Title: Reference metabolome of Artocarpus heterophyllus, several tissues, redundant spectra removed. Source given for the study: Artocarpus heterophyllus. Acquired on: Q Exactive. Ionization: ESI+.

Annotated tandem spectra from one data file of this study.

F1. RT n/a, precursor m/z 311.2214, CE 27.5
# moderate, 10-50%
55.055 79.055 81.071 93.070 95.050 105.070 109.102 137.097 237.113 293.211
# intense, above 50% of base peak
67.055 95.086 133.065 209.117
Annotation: The ion is C18H31O4+.
Peak assignments: 55.055 C4H7+; 67.055 C5H7+; 79.055 C6H7+; 81.071 C6H9+; 93.070 C7H9+; 95.050 C6H7O+; 95.086 C7H11+; 105.070 C8H9+; 109.102 C8H13+; 133.065 C9H9O+; 137.097 C9H13O+; 209.117 C12H17O3+; 293.211 C18H29O3+ (H2O lost)

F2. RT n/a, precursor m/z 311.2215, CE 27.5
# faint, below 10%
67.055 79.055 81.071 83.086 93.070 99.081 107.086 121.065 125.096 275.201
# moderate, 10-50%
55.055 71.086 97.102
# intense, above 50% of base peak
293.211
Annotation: The ion is C18H31O4+.
Peak assignments: 55.055 C4H7+; 67.055 C5H7+; 71.086 C5H11+; 79.055 C6H7+; 81.071 C6H9+; 83.086 C6H11+; 97.102 C7H13+; 99.081 C6H11O+; 107.086 C8H11+; 121.065 C8H9O+; 125.096 C8H13O+; 275.201 C18H27O2+ (2 H2O lost); 293.211 C18H29O3+ (H2O lost)

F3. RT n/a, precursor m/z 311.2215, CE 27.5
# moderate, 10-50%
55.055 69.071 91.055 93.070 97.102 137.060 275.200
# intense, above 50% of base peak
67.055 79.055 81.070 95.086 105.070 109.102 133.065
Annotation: The ion is C18H31O4+.
Peak assignments: 55.055 C4H7+; 67.055 C5H7+; 69.071 C5H9+; 79.055 C6H7+; 81.070 C6H9+; 91.055 C7H7+; 93.070 C7H9+; 95.086 C7H11+; 97.102 C7H13+; 105.070 C8H9+; 109.102 C8H13+; 133.065 C9H9O+; 137.060 C8H9O2+
Chance of each structure for C18H30O4 [M+H]+: Sterebin A, CC(=O)C=CC1C(C)(O)C(O)C(O)C2C(C)(C)CCCC21C, p=0.23; something else, p=0.77

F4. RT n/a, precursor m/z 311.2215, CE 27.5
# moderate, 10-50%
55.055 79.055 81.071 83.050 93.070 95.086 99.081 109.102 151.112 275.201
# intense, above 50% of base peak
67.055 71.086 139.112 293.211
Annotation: The ion is C18H31O4+.
Peak assignments: 55.055 C4H7+; 67.055 C5H7+; 71.086 C5H11+; 79.055 C6H7+; 81.071 C6H9+; 83.050 C5H7O+; 93.070 C7H9+; 95.086 C7H11+; 99.081 C6H11O+; 109.102 C8H13+; 139.112 C9H15O+; 151.112 C10H15O+; 275.201 C18H27O2+ (2 H2O lost); 293.211 C18H29O3+ (H2O lost)

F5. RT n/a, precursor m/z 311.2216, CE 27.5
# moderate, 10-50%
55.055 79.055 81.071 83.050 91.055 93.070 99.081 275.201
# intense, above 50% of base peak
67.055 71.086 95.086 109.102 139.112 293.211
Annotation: The ion is C18H31O4+.
Peak assignments: 55.055 C4H7+; 67.055 C5H7+; 71.086 C5H11+; 79.055 C6H7+; 81.071 C6H9+; 83.050 C5H7O+; 91.055 C7H7+; 93.070 C7H9+; 95.086 C7H11+; 99.081 C6H11O+; 109.102 C8H13+; 139.112 C9H15O+; 275.201 C18H27O2+ (2 H2O lost); 293.211 C18H29O3+ (H2O lost)

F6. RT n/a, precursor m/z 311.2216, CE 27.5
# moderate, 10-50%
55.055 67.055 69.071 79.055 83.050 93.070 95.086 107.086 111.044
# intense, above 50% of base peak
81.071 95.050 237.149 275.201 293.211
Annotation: The ion is C18H31O4+.
Peak assignments: 55.055 C4H7+; 67.055 C5H7+; 69.071 C5H9+; 79.055 C6H7+; 81.071 C6H9+; 83.050 C5H7O+; 93.070 C7H9+; 95.050 C6H7O+; 95.086 C7H11+; 107.086 C8H11+; 111.044 C6H7O2+; 237.149 C14H21O3+ (C4H10O lost); 275.201 C18H27O2+ (2 H2O lost); 293.211 C18H29O3+ (H2O lost)

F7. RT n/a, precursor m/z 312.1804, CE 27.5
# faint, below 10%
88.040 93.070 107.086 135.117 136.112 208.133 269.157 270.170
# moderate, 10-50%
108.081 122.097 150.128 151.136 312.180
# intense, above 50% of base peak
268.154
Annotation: The ion is C16H26NO5+.
Peak assignments: 93.070 C7H9+; 108.081 C7H10N+; 122.097 C8H12N+; 135.117 C10H15+; 136.112 C9H14N+; 150.128 C10H16N+; 268.154 C14H22NO4+ (C2H4O lost); 270.170 C14H24NO4+ (C2H2O lost); 312.180 precursor

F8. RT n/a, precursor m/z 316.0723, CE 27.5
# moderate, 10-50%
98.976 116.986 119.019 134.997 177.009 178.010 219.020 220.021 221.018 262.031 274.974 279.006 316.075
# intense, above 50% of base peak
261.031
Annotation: Unknown.

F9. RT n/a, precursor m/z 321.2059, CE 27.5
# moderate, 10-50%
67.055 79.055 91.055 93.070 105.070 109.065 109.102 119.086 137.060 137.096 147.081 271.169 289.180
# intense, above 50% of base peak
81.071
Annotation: The ion is C19H29O4+.
Peak assignments: 67.055 C5H7+; 79.055 C6H7+; 81.071 C6H9+; 91.055 C7H7+; 93.070 C7H9+; 105.070 C8H9+; 109.065 C7H9O+; 109.102 C8H13+; 119.086 C9H11+; 137.060 C8H9O2+; 137.096 C9H13O+; 147.081 C10H11O+; 271.169 C18H23O2+ (CH6O2 lost); 289.180 C18H25O3+ (CH4O lost)

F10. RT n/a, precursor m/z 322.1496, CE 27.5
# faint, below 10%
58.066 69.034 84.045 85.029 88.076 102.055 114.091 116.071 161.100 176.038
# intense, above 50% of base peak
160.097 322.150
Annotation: Ion formula probably C13H24NO8+.
Peak assignments: 88.076 C4H10NO+; 160.097 C7H14NO3+; 322.150 precursor

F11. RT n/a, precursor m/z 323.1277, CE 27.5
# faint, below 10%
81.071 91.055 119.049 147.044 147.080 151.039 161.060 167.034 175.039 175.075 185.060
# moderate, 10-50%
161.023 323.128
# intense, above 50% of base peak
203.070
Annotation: Isobavachromene, C20H18O4, [M+H]+, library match (level 2). SMILES CC1(C)C=Cc2c(ccc(C(=O)C=Cc3ccc(O)cc3)c2O)O1 A positional isomer or stereoisomer could give the same spectrum.
Peak assignments: 81.071 C6H9+; 91.055 C7H7+ benzyl/tropylium; 119.049 C8H7O+ from *C=Cc1ccc(O)cc1; 147.044 C9H7O2+ coumaroyl acylium; 147.080 C10H11O+; 151.039 C8H7O3+; 161.023 C9H5O3+; 161.060 C10H9O2+; 167.034 C8H7O4+; 175.039 C10H7O3+; 175.075 C11H11O2+ from *c1ccc2c(c1O)C=CC(C)(C)O2; 185.060 C12H9O2+; 203.070 C12H11O3+ from *C(=O)c1ccc2c(c1O)C=CC(C)(C)O2; 323.128 precursor

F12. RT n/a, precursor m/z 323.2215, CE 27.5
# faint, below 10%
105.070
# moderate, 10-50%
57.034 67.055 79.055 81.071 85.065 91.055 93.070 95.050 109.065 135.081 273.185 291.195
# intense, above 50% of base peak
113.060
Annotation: The ion is C19H31O4+.
Peak assignments: 57.034 C3H5O+; 67.055 C5H7+; 79.055 C6H7+; 81.071 C6H9+; 85.065 C5H9O+; 91.055 C7H7+; 93.070 C7H9+; 95.050 C6H7O+; 105.070 C8H9+; 109.065 C7H9O+; 113.060 C6H9O2+; 135.081 C9H11O+; 273.185 C18H25O2+ (CH6O2 lost); 291.195 C18H27O3+ (CH4O lost)

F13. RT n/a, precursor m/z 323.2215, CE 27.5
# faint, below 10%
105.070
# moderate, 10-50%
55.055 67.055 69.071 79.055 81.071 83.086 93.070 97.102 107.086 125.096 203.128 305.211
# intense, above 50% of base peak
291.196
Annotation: The ion is C19H31O4+.
Peak assignments: 55.055 C4H7+; 67.055 C5H7+; 69.071 C5H9+; 79.055 C6H7+; 81.071 C6H9+; 83.086 C6H11+; 93.070 C7H9+; 97.102 C7H13+; 105.070 C8H9+; 107.086 C8H11+; 125.096 C8H13O+; 203.128 C10H19O4+; 291.196 C18H27O3+ (CH4O lost); 305.211 C19H29O3+ (H2O lost)

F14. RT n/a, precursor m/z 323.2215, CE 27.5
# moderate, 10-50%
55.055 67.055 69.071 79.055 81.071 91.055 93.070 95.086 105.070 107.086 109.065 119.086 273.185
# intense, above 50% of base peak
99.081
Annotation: The ion is C19H31O4+.
Peak assignments: 55.055 C4H7+; 67.055 C5H7+; 69.071 C5H9+; 79.055 C6H7+; 81.071 C6H9+; 91.055 C7H7+; 93.070 C7H9+; 95.086 C7H11+; 99.081 C6H11O+; 105.070 C8H9+; 107.086 C8H11+; 109.065 C7H9O+; 119.086 C9H11+; 273.185 C18H25O2+ (CH6O2 lost)

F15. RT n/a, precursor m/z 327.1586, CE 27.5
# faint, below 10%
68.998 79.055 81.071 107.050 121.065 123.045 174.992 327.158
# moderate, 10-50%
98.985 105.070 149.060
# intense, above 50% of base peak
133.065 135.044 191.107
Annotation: C20H23O4+; most likely C20H22O4 as [M+H]+. No structure assigned.
Peak assignments: 68.998 C3HO2+; 79.055 C6H7+; 105.070 C8H9+; 107.050 C7H7O+; 121.065 C8H9O+; 123.045 C7H7O2+; 133.065 C9H9O+; 135.044 C8H7O2+; 149.060 C9H9O2+; 191.107 C12H15O2+; 327.158 precursor

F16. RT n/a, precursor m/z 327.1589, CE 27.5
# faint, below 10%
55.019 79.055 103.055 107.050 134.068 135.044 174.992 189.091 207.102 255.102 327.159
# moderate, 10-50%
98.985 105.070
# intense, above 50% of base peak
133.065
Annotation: The ion is C20H23O4+.
Peak assignments: 105.070 C8H9+; 133.065 C9H9O+; 207.102 C12H15O3+; 327.159 precursor

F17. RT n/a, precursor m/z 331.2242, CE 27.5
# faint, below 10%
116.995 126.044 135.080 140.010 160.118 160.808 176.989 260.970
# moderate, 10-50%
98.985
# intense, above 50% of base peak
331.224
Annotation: Unassigned.

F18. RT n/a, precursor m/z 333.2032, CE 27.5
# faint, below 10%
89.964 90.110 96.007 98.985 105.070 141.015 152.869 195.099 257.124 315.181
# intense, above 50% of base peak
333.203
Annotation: Not annotated.

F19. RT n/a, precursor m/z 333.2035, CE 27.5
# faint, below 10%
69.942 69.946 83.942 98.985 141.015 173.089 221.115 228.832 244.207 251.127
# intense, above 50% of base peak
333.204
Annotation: No confident match or formula.

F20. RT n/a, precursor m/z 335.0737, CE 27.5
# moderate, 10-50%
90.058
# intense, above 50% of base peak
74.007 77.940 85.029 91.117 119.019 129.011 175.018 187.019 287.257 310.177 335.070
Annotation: No annotation.

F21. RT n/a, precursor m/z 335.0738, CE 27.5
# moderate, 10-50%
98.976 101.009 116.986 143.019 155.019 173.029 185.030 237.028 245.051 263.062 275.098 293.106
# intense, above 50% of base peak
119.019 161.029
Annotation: Unknown.

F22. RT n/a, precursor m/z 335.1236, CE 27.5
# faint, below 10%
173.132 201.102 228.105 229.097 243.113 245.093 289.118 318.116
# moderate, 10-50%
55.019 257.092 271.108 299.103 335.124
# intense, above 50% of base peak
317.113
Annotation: The ion is C16H19N2O6+.
Peak assignments: 55.019 C3H3O+; 201.102 C12H13N2O+; 229.097 C13H13N2O2+; 243.113 C14H15N2O2+ (C2H4O4 lost); 245.093 C13H13N2O3+ (C3H6O3 lost); 257.092 C14H13N2O3+ (C2H6O3 lost); 271.108 C15H15N2O3+ (CH2O2 + H2O lost); 289.118 C15H17N2O4+ (CH2O2 lost); 299.103 C16H15N2O4+ (2 H2O lost); 317.113 C16H17N2O5+ (H2O lost); 335.124 precursor

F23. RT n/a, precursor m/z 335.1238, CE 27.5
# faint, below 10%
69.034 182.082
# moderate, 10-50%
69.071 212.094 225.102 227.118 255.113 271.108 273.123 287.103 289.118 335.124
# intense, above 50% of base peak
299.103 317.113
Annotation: C16H19N2O6+; most likely C16H18N2O6 as [M+H]+. No structure assigned.
Peak assignments: 69.034 C4H5O+; 69.071 C5H9+; 182.082 C9H12NO3+; 212.094 C13H12N2O+•; 225.102 C14H13N2O+; 227.118 C14H15N2O+; 255.113 C15H15N2O2+ (CH4O4 lost); 271.108 C15H15N2O3+ (CH2O2 + H2O lost); 273.123 C15H17N2O3+ (CH2O3 lost); 287.103 C15H15N2O4+ (CH4O2 lost); 289.118 C15H17N2O4+ (CH2O2 lost); 299.103 C16H15N2O4+ (2 H2O lost); 317.113 C16H17N2O5+ (H2O lost); 335.124 precursor

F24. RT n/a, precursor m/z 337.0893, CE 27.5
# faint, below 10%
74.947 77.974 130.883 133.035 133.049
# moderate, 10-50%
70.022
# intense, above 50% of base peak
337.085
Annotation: Unknown.

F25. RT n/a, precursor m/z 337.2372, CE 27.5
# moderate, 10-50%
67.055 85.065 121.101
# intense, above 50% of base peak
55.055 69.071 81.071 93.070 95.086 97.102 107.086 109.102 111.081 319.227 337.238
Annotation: The ion is C20H33O4+.
Peak assignments: 55.055 C4H7+; 67.055 C5H7+; 69.071 C5H9+; 81.071 C6H9+; 85.065 C5H9O+; 93.070 C7H9+; 95.086 C7H11+; 97.102 C7H13+; 107.086 C8H11+; 109.102 C8H13+; 111.081 C7H11O+; 121.101 C9H13+; 319.227 C20H31O3+ (H2O lost); 337.238 precursor

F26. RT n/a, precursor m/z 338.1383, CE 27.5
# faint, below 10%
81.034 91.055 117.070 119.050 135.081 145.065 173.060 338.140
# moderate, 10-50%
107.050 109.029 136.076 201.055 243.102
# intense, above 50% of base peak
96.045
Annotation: The ion is C20H20NO4+.
Peak assignments: 81.034 C5H5O+; 96.045 C5H6NO+; 107.050 C7H7O+; 109.029 C6H5O2+; 117.070 C9H9+; 119.050 C8H7O+; 135.081 C9H11O+; 136.076 C8H10NO+; 173.060 C11H9O2+; 201.055 C12H9O3+; 243.102 C15H15O3+ (C5H5NO lost); 338.140 precursor

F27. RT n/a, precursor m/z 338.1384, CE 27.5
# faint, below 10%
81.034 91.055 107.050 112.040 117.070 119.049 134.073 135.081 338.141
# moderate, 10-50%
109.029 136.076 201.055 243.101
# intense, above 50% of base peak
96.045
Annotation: The ion is C20H20NO4+. Likely class: Benzene and substituted derivatives.
Peak assignments: 81.034 C5H5O+; 91.055 C7H7+; 96.045 C5H6NO+; 107.050 C7H7O+; 109.029 C6H5O2+; 112.040 C5H6NO2+; 117.070 C9H9+; 119.049 C8H7O+; 135.081 C9H11O+; 136.076 C8H10NO+; 201.055 C12H9O3+; 243.101 C15H15O3+ (C5H5NO lost); 338.141 precursor

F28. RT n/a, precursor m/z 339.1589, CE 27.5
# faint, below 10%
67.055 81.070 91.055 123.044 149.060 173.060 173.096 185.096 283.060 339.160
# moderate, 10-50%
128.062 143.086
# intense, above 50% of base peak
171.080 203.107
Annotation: The ion is C21H23O4+.
Peak assignments: 128.062 C10H8+•; 143.086 C11H11+; 171.080 C12H11O+; 185.096 C13H13O+; 203.107 C13H15O2+; 339.160 precursor

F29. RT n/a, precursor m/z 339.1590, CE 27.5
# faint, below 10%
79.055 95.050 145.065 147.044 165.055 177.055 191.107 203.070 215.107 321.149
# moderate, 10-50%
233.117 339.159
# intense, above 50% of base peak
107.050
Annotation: The ion is C21H23O4+.
Peak assignments: 107.050 C7H7O+; 233.117 C14H17O3+; 339.159 precursor

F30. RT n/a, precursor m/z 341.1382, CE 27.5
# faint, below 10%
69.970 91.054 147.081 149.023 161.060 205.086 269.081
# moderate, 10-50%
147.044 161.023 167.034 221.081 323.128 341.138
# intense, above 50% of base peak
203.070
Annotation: The ion is C20H21O5+.
Peak assignments: 91.054 C7H7+; 147.044 C9H7O2+; 147.081 C10H11O+; 149.023 C8H5O3+; 161.023 C9H5O3+; 161.060 C10H9O2+; 167.034 C8H7O4+; 203.070 C12H11O3+; 205.086 C12H13O3+; 221.081 C12H13O4+; 269.081 C16H13O4+ (C4H8O lost); 323.128 C20H19O4+ (H2O lost); 341.138 precursor

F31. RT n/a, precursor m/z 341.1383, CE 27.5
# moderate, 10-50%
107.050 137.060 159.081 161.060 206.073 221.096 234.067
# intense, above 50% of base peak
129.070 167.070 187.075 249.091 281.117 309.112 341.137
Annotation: The ion is C20H21O5+.
Peak assignments: 107.050 C7H7O+; 129.070 C10H9+; 137.060 C8H9O2+; 159.081 C11H11O+; 161.060 C10H9O2+; 167.070 C9H11O3+; 187.075 C12H11O2+; 206.073 C15H10O+•; 221.096 C16H13O+; 234.067 C16H10O2+•; 249.091 C17H13O2+ (C3H8O3 lost); 281.117 C18H17O3+ (C2H4O2 lost); 309.112 C19H17O4+ (CH4O lost); 341.137 precursor

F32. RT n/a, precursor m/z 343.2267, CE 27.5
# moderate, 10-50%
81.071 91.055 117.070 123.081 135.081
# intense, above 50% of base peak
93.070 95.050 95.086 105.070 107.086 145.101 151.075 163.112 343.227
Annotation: The ion is C22H31O3+.
Peak assignments: 81.071 C6H9+; 91.055 C7H7+; 93.070 C7H9+; 95.050 C6H7O+; 95.086 C7H11+; 105.070 C8H9+; 107.086 C8H11+; 117.070 C9H9+; 123.081 C8H11O+; 135.081 C9H11O+; 145.101 C11H13+; 151.075 C9H11O2+; 163.112 C11H15O+; 343.227 precursor

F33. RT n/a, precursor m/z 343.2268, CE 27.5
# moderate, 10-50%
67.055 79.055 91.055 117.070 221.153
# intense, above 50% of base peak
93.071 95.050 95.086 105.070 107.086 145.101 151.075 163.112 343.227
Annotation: The ion is C22H31O3+.
Peak assignments: 67.055 C5H7+; 79.055 C6H7+; 91.055 C7H7+; 93.071 C7H9+; 95.050 C6H7O+; 95.086 C7H11+; 105.070 C8H9+; 107.086 C8H11+; 117.070 C9H9+; 145.101 C11H13+; 151.075 C9H11O2+; 163.112 C11H15O+; 221.153 C14H21O2+; 343.227 precursor
